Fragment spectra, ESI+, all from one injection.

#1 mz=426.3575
[55.055[48] <C4H7+>, 56.965[49], 57.034[82] <C3H5O+>, 57.070[37] <C4H9+>, 58.065[37], 60.081[191] <C3H10N+>, 69.070[31] <C5H9+>, 81.070[27] <C6H9+>, 85.028[999] <C4H5O2+>, 86.032[28], 86.096[42], 95.085[32] <C7H11+>, 426.358[362] <C25H48NO4+ (precursor)>]
-> Lipid CAR 18:1 (C25H47NO4, [M+H]+), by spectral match. Double-bond position and branching are not determined. (acylcarnitine). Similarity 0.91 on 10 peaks. Observed at 12.3 min.

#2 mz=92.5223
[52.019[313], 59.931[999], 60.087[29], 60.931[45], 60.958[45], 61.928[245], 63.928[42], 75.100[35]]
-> Not annotated. Observed at 12.4 min.

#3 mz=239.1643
[51.023[100] <C4H3+>, 53.039[60] <C4H5+>, 55.018[86] <C3H3O+>, 55.055[123] <C4H7+>, 56.965[191], 57.070[270] <C4H9+>, 67.054[106] <C5H7+>, 69.070[79] <C5H9+>, 71.086[52] <C5H11+>, 79.054[68] <C6H7+>, 81.070[122] <C6H9+>, 95.049[75] <C6H7O+>, 95.086[152] <C7H11+>, 105.070[66] <C8H9+>, 109.065[201] <C7H9O+>, 109.101[68] <C8H13+>, 119.086[59] <C9H11+>, 123.081[320] <C8H11O+>, 179.143[999] <C12H19O+ (C2H4O2 lost)>, 180.146[139], 221.153[50] <C14H21O2+ (H2O lost)>, 239.164[735] <C14H23O3+ (precursor)>]
-> Composition C14H23O3+; not identified further. Observed at 12.4 min.

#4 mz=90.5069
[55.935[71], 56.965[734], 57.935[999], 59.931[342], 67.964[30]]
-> Unknown. Observed at 12.4 min.

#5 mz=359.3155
[55.055[250] <C4H7+>, 57.034[83] <C3H5O+>, 57.070[999] <C4H9+>, 59.991[294], 67.054[269] <C5H7+>, 69.070[109] <C5H9+>, 71.086[599] <C5H11+>, 81.070[222] <C6H9+>, 83.086[111] <C6H11+>, 85.101[249] <C6H13+>, 88.022[66], 95.086[310] <C7H11+>, 95.964[55], 97.101[292] <C7H13+>, 109.101[269] <C8H13+>, 116.053[299], 200.801[55], 249.260[55], 267.268[234] <C18H35O+ (C3H8O3 lost)>, 327.302[55], 341.305[633] <C21H41O3+ (H2O lost)>, 342.307[182]]
-> [M+H]+ of C21H42O4. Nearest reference: MG 18:0; the fit is partial. Compound class: monoacylglycerol. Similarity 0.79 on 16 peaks. Observed at 12.4 min.

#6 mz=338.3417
[55.055[654] <C4H7+>, 56.965[229], 57.070[794] <C4H9+>, 67.054[295] <C5H7+>, 69.070[605] <C5H9+>, 71.086[394] <C5H11+>, 79.054[93], 81.070[296] <C6H9+>, 83.086[427] <C6H11+>, 84.960[86], 85.101[70] <C6H13+>, 86.060[68] <C4H8NO+>, 93.070[67] <C7H9+>, 95.086[273] <C7H11+>, 97.065[105] <C6H9O+>, 97.101[355] <C7H13+>, 100.076[109] <C5H10NO+>, 111.080[84] <C7H11O+>, 111.117[77] <C8H15+>, 184.073[85], 321.314[212], 338.342[999] <C22H44NO+ (precursor)>]
-> C22H43NO, [M+H]+: FA 22:1 amide or an isomer (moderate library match). Compound class: fatty acid amide. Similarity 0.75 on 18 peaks. Observed at 12.4 min.

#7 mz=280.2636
[51.023[79] <C4H3+>, 53.003[179] <C3HO+>, 53.039[142] <C4H5+>, 55.018[137] <C3H3O+>, 55.055[887] <C4H7+>, 56.965[193], 57.070[379] <C4H9+>, 67.054[992] <C5H7+>, 69.070[664] <C5H9+>, 79.054[146] <C6H7+>, 81.070[999] <C6H9+>, 83.086[345] <C6H11+>, 91.054[168] <C7H7+>, 93.070[166] <C7H9+>, 95.086[690] <C7H11+>, 97.101[178] <C7H13+>, 109.102[350] <C8H13+>, 119.086[143] <C9H11+>, 123.117[180] <C9H15+>, 245.226[256] <C18H29+ (H2O + NH3 lost)>, 263.237[374] <C18H31O+ (NH3 lost)>, 280.264[500] <C18H34NO+ (precursor)>]
-> Composition C18H34NO+; not identified further. Class: Fatty Acyls. Observed at 12.5 min.

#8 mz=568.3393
[56.050[37], 60.081[109] <C3H10N+>, 71.073[191], 86.096[344] <C5H12N+>, 98.984[203] <H4O4P+>, 104.107[51] <C5H14NO+>, 125.000[201] <C2H6O4P+>, 184.074[999] <C5H15NO4P+>, 185.077[29], 568.339[159] <C30H51NO7P+ (precursor)>]
-> LPC 22:6, C30H50NO7P, [M+H]+; lysophosphatidylcholine by its class-specific fragments. The chain is known only by its carbons and double bonds. Observed at 12.5 min.

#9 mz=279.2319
[53.003[84] <C3HO+>, 53.039[83] <C4H5+>, 55.055[654] <C4H7+>, 56.965[573], 57.070[305] <C4H9+>, 67.054[999] <C5H7+>, 69.070[471] <C5H9+>, 79.054[77] <C6H7+>, 81.070[957] <C6H9+>, 83.086[363] <C6H11+>, 91.055[142] <C7H7+>, 93.070[150] <C7H9+>, 95.086[919] <C7H11+>, 97.101[169] <C7H13+>, 109.101[305] <C8H13+>, 121.101[142] <C9H13+>, 123.117[178] <C9H15+>, 133.101[85] <C10H13+>, 149.133[142] <C11H17+>, 245.226[269], 263.236[348], 279.232[253] <C18H31O2+ (precursor)>]
-> Composition C18H31O2+; not identified further. Class: Fatty Acyls. Observed at 12.5 min.

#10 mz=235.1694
[51.023[31], 53.003[49] <C3HO+>, 54.010[22], 56.965[28], 57.070[999] <C4H9+>, 95.049[25], 179.107[96] <C11H15O2+ (C4H8 lost)>, 235.169[980] <C15H23O2+ (precursor)>]
-> Composition C15H23O2+; not identified further. Observed at 12.5 min.

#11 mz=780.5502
[55.055[128] <C4H7+>, 56.050[34], 57.070[181] <C4H9+>, 60.081[54] <C3H10N+>, 67.054[351] <C5H7+>, 69.070[47] <C5H9+>, 71.073[284], 79.054[87] <C6H7+>, 81.070[202] <C6H9+>, 86.096[999] <C5H12N+>, 91.054[42] <C7H7+>, 91.922[25], 93.070[31], 95.086[123] <C7H11+>, 98.984[28], 125.000[223], 146.982[312] <C2H5NaO4P+>, 184.074[714], 422.184[29], 597.485[104], 721.474[46], 780.550[238] <C42H80NNaO8P+ (precursor)>]
-> [M+Na]+ of PC 34:2, C42H80NO8P. This ion alone may not settle the call. Observed at 12.5 min.

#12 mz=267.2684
[53.003[94], 55.055[320] <C4H7+>, 56.965[287], 57.070[999] <C4H9+>, 67.054[267] <C5H7+>, 69.070[158] <C5H9+>, 71.086[495] <C5H11+>, 81.070[323] <C6H9+>, 83.085[189] <C6H11+>, 85.101[195] <C6H13+>, 86.097[25], 95.086[442] <C7H11+>, 96.088[25], 97.101[115] <C7H13+>, 98.984[384], 104.107[36], 109.101[144] <C8H13+>, 111.117[40], 123.117[48] <C9H15+>, 155.047[25], 210.921[27], 220.906[48]]
-> Composition C18H35O+; not identified further. Class: Fatty Acyls. Observed at 12.6 min.

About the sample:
Organism or sample type: Homo sapiens
MS platform: Q Exactive
Study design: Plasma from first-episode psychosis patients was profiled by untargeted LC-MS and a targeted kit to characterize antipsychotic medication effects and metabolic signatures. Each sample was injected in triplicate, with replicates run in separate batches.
Clinical group: first episode psychosis
Material: plasma
Study: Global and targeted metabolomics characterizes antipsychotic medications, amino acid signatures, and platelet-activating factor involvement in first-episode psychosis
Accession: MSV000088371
